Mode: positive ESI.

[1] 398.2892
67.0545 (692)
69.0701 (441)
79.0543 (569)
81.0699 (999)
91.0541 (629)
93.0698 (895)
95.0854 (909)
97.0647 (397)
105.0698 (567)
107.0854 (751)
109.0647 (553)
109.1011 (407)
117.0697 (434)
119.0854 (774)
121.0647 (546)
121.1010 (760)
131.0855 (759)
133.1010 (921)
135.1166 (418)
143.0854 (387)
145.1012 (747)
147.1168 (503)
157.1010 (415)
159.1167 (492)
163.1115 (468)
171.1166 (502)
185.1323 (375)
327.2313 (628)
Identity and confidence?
Fragment formulas: 133.1010 C10H13+, 95.0854 C7H11+, 93.0698 C7H9+, 81.0699 C6H9+. Likely formula C22H36O5 ([M+NH4]+, ion C22H40NO5+). It comes off at 3.4 min.

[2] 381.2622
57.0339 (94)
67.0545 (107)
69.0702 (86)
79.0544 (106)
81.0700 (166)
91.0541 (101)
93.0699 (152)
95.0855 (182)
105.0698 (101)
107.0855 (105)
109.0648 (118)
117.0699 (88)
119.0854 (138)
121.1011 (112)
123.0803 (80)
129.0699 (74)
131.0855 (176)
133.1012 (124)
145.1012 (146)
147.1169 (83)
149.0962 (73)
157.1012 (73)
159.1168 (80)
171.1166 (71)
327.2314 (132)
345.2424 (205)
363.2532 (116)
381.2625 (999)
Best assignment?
Peaks explained: 345.2424 C22H33O3+, 145.1012 C11H13+, 131.0855 C10H11+, 95.0855 C7H11+, 93.0699 C7H9+, 81.0700 C6H9+. Composition C22H37O5+; not identified further. It comes off at 3.5 min.

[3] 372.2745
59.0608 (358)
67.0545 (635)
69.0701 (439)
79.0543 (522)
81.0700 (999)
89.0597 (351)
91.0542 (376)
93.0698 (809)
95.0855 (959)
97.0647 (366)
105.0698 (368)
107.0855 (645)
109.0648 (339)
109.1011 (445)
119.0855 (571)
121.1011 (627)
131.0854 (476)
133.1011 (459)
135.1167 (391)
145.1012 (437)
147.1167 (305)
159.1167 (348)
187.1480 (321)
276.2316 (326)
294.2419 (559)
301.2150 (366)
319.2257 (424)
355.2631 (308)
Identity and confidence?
Composition C20H38NO5+; not identified further. It comes off at 3.5 min.

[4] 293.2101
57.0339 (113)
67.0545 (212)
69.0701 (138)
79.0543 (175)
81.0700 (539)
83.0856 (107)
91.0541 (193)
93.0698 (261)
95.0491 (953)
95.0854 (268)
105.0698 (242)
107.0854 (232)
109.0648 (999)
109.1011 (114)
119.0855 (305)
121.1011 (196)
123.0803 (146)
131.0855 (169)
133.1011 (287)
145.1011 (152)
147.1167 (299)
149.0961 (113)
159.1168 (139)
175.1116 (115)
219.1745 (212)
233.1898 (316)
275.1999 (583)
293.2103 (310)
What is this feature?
Assigned ions: 109.0648 C7H9O+, 95.0491 C6H7O+. Composition C18H29O3+; not identified further. It comes off at 3.5 min.

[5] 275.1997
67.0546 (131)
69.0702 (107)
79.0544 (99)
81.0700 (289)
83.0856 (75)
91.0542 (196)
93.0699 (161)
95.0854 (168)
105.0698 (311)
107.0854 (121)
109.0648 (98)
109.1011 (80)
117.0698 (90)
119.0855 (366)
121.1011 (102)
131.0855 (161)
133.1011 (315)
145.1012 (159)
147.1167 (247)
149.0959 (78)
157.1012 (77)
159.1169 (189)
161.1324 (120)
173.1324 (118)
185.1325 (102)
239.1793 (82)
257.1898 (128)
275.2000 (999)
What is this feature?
Fragments: 147.1167 C11H15+, 133.1011 C10H13+, 119.0855 C9H11+, 105.0698 C8H9+, 91.0542 C7H7+, 81.0700 C6H9+. Composition C18H27O2+; not identified further. Class: Fatty Acyls. It comes off at 3.5 min.

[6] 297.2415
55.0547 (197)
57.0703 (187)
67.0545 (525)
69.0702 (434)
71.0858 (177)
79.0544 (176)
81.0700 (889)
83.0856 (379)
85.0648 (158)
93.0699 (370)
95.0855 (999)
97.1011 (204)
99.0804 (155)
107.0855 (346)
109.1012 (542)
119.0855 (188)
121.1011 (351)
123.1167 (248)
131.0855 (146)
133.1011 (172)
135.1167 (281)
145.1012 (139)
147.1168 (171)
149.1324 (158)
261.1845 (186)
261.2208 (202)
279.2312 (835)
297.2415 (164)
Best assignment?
Fragment formulas: 95.0855 C7H11+, 81.0700 C6H9+. Composition C18H33O3+; not identified further. It comes off at 3.6 min.

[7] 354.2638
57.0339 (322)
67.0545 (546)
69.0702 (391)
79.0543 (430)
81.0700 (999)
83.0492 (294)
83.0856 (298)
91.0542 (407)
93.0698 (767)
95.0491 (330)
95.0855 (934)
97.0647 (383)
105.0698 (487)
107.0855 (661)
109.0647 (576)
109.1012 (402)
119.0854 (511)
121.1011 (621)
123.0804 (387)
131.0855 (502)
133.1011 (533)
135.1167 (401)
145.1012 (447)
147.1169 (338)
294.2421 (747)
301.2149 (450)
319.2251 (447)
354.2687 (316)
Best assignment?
Peaks explained: 294.2421 C18H32NO2+, 95.0855 C7H11+, 93.0698 C7H9+, 81.0700 C6H9+. Composition C20H36NO4+; not identified further. It comes off at 3.6 min.

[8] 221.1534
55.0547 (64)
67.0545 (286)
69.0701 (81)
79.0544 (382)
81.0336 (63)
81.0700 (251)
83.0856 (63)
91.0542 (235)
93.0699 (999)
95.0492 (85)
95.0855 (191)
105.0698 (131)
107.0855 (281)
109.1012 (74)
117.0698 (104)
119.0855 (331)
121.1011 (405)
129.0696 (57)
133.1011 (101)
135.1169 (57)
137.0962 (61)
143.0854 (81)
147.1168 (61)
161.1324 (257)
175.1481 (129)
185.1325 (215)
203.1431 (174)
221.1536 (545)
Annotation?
Fragments: 119.0855 C9H11+, 93.0699 C7H9+, 79.0544 C6H7+. Composition C14H21O2+; not identified further. It comes off at 3.7 min.

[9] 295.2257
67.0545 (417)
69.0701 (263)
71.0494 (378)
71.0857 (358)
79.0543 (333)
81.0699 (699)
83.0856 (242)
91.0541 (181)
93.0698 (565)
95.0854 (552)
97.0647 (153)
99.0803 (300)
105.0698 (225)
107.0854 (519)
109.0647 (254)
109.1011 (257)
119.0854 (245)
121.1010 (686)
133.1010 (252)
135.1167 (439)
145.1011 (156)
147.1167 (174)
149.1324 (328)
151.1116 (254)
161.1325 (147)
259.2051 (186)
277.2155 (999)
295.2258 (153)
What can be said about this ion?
Fragment formulas: 277.2155 C18H29O2+, 93.0698 C7H9+, 81.0699 C6H9+. Composition C18H31O3+; not identified further. It comes off at 3.7 min.

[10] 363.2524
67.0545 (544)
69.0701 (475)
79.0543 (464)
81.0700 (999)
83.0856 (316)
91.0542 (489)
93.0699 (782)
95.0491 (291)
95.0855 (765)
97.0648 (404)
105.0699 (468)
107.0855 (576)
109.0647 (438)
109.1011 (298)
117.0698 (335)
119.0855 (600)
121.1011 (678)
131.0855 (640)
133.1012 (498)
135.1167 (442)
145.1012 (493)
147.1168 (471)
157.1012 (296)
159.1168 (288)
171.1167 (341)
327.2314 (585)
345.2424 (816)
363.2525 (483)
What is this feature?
Peaks explained: 345.2424 C22H33O3+, 81.0700 C6H9+. Composition C22H35O4+; not identified further. It comes off at 3.7 min.

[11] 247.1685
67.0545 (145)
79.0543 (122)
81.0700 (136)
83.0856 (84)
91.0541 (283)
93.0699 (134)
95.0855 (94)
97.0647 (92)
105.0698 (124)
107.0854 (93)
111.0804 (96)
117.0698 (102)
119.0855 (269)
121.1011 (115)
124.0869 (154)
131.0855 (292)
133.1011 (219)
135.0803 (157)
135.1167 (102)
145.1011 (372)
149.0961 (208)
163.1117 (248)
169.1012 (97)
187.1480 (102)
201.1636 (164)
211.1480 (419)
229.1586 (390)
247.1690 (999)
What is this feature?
Fragments: 229.1586 C16H21O+, 211.1480 C16H19+, 145.1011 C11H13+, 131.0855 C10H11+. Composition C16H23O2+; not identified further. It comes off at 3.7 min.

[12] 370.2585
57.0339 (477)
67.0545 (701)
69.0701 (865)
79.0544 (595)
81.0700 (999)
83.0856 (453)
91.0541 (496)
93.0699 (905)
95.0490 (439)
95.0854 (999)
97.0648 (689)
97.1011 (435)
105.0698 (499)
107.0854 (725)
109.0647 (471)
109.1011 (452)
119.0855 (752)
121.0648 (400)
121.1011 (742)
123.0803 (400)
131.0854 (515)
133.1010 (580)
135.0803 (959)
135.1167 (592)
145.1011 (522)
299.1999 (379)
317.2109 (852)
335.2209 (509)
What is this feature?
Peaks explained: 135.0803 C9H11O+, 95.0854 C7H11+, 93.0699 C7H9+, 81.0700 C6H9+. Likely formula C20H32O5 ([M+NH4]+, ion C20H36NO5+). It comes off at 3.8 min.

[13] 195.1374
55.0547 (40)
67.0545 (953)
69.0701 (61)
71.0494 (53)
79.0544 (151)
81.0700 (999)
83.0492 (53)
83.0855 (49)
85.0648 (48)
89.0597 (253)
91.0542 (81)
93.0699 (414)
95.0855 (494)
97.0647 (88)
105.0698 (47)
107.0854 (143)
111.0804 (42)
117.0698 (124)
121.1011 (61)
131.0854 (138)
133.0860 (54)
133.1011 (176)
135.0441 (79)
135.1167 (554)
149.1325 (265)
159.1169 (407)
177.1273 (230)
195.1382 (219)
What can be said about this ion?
Main product ions: 81.0700 C6H9+, 67.0545 C5H7+. Composition C12H19O2+; not identified further. It comes off at 3.8 min.

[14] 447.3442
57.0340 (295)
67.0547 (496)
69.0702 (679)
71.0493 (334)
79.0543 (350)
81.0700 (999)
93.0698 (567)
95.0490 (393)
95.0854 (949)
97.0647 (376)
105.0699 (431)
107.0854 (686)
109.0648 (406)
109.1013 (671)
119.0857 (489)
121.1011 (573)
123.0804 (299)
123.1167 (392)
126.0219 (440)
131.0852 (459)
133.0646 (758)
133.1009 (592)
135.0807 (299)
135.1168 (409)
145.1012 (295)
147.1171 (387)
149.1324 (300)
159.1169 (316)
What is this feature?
Fragment formulas: 95.0854 C7H11+, 81.0700 C6H9+. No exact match. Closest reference: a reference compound, CC(C(O)C=CC(C)(C)O)C1CCC2(C)C3C(=O)C=C4C(CCC(O)C4(C)C)C3(C)CCC12C ([M+H]+ 473.3625), shifted by -26.0157 (-C2H2). Likely C28H46O4, observed as [M+H]+. The scaffold is a hypothesis. It comes off at 3.8 min.

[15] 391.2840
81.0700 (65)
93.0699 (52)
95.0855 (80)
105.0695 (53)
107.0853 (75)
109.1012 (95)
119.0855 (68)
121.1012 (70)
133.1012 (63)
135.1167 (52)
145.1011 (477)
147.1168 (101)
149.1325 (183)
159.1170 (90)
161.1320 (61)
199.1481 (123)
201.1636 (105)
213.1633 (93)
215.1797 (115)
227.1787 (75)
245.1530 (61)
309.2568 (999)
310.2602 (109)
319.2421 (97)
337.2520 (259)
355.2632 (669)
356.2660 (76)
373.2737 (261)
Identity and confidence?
Losses: H2O (water) to 373.2737, H4O2 (two waters) to 355.2632. Level 2: 12-Ketolithocholic acid | C24H38O4 | [M+H]+ | CC(CCC(=O)O)C1CCC2C3CCC4CC(O)CCC4(C)C3CC(=O)C12C. It comes off at 3.8 min.

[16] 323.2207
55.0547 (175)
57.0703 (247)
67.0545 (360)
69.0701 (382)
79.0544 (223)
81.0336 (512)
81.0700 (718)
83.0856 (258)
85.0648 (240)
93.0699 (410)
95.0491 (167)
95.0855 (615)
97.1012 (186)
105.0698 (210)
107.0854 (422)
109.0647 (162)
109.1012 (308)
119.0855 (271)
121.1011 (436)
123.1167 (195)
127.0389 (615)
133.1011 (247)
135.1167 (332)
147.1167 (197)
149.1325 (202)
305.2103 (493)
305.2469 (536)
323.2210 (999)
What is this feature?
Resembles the [M+H]+ spectrum of FA 18:4 (m/z 277.2162); the precursor differs by +CH2O2. That gives C19H30O4 ([M+H]+). The link is tentative. It comes off at 3.8 min.

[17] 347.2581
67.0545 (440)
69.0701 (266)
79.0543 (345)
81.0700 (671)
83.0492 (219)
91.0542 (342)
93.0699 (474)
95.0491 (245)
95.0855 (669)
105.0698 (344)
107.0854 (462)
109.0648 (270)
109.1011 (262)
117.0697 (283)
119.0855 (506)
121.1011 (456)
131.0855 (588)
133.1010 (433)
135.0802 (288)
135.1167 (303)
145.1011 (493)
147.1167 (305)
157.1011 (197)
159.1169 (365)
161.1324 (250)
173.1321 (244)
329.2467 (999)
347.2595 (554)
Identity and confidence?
Composition C22H35O3+; not identified further. It comes off at 3.8 min.

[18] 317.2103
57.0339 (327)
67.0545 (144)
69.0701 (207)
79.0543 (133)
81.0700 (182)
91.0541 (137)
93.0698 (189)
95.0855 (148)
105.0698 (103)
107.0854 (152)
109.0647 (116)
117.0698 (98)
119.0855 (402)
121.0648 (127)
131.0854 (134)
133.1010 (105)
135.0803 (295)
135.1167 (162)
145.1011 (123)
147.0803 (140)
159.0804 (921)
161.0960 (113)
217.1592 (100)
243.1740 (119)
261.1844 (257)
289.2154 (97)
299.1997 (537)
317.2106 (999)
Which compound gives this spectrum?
Fragment formulas: 299.1997 C20H27O2+, 261.1844 C17H25O2+, 159.0804 C11H11O+, 135.0803 C9H11O+, 119.0855 C9H11+, 57.0339 C3H5O+. Composition C20H29O3+; not identified further. It comes off at 3.9 min.

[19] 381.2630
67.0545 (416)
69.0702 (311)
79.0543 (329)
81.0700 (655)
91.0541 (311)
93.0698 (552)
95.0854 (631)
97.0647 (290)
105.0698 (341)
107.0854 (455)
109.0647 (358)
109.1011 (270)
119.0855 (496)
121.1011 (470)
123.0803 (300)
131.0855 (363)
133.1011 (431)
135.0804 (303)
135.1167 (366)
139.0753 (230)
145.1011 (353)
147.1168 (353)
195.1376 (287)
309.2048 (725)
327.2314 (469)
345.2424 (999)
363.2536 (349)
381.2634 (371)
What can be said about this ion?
Assigned ions: 345.2424 C22H33O3+, 309.2048 C18H29O4+, 81.0700 C6H9+. Composition C22H37O5+; not identified further. It comes off at 3.9 min.

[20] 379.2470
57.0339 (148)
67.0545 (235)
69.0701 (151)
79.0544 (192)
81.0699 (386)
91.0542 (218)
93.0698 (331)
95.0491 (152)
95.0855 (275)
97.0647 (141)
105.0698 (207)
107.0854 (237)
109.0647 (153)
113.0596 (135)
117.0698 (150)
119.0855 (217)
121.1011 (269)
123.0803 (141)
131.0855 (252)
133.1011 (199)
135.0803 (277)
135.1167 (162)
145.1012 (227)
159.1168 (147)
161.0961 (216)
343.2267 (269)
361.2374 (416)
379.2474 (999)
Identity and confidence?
Fragments: 361.2374 C22H33O4+, 93.0698 C7H9+, 81.0699 C6H9+. Likely formula C22H34O5 ([M+H]+, ion C22H35O5+). Class: Fatty Acyls. It comes off at 3.9 min.
Possible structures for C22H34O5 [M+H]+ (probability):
  CC(=O)OCC1=CC(=O)CC2C1(C)CCC(C)C2(C)CCC(C)CC(=O)O (0.08)
  other (0.92)

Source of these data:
Source given for the study: environmental samples
Instrument: Q Exactive
Study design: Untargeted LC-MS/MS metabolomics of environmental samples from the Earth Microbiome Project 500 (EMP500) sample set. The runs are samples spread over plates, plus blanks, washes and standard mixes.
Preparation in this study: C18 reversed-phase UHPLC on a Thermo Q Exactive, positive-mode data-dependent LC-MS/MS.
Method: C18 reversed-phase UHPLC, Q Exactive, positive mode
Data set: EMP 500 Metabolomics
